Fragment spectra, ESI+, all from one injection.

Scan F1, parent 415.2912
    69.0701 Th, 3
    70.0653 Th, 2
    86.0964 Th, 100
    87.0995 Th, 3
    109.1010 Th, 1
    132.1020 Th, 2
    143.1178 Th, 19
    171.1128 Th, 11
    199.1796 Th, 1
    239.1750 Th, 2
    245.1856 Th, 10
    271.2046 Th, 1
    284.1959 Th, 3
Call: Ion C20H39N4O5+, likely [M+H]+ of C20H38N4O5; structure open. Class: Polypeptides. RT = 3.7 min.
Peak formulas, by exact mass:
- 86.0964 C5H12N+
- 143.1178 C7H15N2O+
- 171.1128 C8H15N2O2+
- 245.1856 C12H25N2O3+

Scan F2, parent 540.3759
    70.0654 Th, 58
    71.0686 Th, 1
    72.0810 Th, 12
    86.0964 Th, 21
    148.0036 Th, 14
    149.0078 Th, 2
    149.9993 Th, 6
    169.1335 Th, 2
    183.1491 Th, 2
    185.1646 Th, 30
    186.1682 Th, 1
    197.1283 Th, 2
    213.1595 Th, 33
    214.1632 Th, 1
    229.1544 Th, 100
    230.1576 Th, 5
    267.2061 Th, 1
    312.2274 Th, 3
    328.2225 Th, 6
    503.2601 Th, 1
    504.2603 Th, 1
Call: Ion C27H50N5O6+, likely [M+H]+ of C27H49N5O6; structure open. RT = 3.7 min.
Peak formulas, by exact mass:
- 70.0654 C4H8N+
- 72.0810 C4H10N+
- 86.0964 C5H12N+
- 185.1646 C10H21N2O+
- 213.1595 C11H21N2O2+
- 229.1544 C11H21N2O3+
- 328.2225 C16H30N3O4+

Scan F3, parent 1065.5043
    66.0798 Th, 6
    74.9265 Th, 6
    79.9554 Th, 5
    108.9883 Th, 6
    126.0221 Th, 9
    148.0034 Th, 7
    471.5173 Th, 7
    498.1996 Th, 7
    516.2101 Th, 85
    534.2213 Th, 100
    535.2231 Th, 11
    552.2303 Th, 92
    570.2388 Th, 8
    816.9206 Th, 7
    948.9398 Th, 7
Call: Not annotated. RT = 3.8 min

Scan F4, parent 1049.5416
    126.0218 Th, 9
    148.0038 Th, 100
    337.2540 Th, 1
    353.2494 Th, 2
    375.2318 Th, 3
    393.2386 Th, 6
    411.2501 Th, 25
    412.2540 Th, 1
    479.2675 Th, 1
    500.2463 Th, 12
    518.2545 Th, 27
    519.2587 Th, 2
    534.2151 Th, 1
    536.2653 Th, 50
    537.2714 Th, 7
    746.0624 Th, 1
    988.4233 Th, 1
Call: The ion is C52H86N2NaO14S2+. Class: Steroids and steroid derivatives. RT = 3.8 min.
Peak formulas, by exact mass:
- 126.0218 C2H8NO3S+

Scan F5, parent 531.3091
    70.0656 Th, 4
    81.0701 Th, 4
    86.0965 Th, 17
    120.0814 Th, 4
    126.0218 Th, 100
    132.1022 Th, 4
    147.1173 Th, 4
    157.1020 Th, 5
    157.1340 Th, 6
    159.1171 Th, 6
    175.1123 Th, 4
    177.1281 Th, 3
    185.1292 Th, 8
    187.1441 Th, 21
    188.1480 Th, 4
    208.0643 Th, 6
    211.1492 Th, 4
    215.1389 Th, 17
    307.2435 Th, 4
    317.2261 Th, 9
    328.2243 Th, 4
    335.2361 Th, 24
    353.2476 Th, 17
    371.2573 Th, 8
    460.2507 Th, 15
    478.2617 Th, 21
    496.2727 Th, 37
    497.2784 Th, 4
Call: Ion formula probably C26H47N2O7S+. RT = 3.8 min.
Peak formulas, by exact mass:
- 81.0701 C6H9+
- 86.0965 C5H12N+
- 126.0218 C2H8NO3S+
- 147.1173 C11H15+
- 157.1020 C12H13+
- 157.1340 C8H17N2O+
- 159.1171 C12H15+
- 185.1292 C9H17N2O2+
- 187.1441 C9H19N2O2+
- 208.0643 C7H14NO4S+
- 215.1389 C10H19N2O3+
- 371.2573 C24H35O3+
- 460.2507 C26H38NO4S+
- 478.2617 C26H40NO5S+
- 496.2727 C26H42NO6S+
Possible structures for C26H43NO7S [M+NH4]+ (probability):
- CC(CCC(=O)NCCS(=O)(=O)O)C1CCC2C3C(=O)C(O)C4CC(O)CCC4(C)C3CCC12C (in silico) 14%
- not listed 86%

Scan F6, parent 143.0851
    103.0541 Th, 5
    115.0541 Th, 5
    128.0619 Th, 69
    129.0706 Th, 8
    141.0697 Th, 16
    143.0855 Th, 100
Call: The ion is C11H11+. RT = 3.9 min.
Peak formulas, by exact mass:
- 103.0541 C8H7+
- 115.0541 C9H7+
- 128.0619 C10H8+•
- 129.0706 C10H9+
- 143.0855 C11H11+ precursor

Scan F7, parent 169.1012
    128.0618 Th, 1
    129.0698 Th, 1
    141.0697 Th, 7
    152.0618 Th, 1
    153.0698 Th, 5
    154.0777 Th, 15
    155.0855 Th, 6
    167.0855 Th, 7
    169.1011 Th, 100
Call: The ion is C13H13+. RT = 3.9 min.
Peak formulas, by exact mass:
- 129.0698 C10H9+
- 141.0697 C11H9+
- 153.0698 C12H9+
- 154.0777 C12H10+•
- 155.0855 C12H11+
- 169.1011 C13H13+ precursor

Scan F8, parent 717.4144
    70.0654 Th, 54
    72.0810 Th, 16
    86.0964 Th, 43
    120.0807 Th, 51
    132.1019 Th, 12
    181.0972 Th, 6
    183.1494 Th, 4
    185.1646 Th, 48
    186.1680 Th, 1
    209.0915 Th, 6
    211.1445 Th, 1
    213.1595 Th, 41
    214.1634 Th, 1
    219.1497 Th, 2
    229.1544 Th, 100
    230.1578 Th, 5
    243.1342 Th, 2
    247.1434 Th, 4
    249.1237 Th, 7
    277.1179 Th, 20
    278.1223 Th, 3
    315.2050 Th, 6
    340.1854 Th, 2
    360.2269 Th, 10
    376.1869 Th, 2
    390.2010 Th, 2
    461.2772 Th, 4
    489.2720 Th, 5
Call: Ion C36H57N6O9+, likely [M+H]+ of C36H56N6O9; structure open. RT = 3.9 min.
Peak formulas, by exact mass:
- 70.0654 C4H8N+
- 72.0810 C4H10N+
- 86.0964 C5H12N+
- 120.0807 C8H10N+
- 132.1019 C6H14NO2+
- 181.0972 C9H13N2O2+
- 185.1646 C10H21N2O+
- 209.0915 C10H13N2O3+
- 213.1595 C11H21N2O2+
- 229.1544 C11H21N2O3+
- 247.1434 C14H19N2O2+
- 249.1237 C13H17N2O3+
- 277.1179 C14H17N2O4+
- 360.2269 C20H30N3O3+

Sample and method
Organism: Mus musculus
Instrument: Q Exactive
Sleep: sleep deprivation
Method: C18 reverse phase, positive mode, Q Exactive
Material: stool
Strain: C57BL/6N
Time: necropsy
Treatment: MV
Extract: methanol-water (1:1)
Latitude and longitude as deposited: 42.06 N, 87.67 W
Data set: ONR Primary - Stool
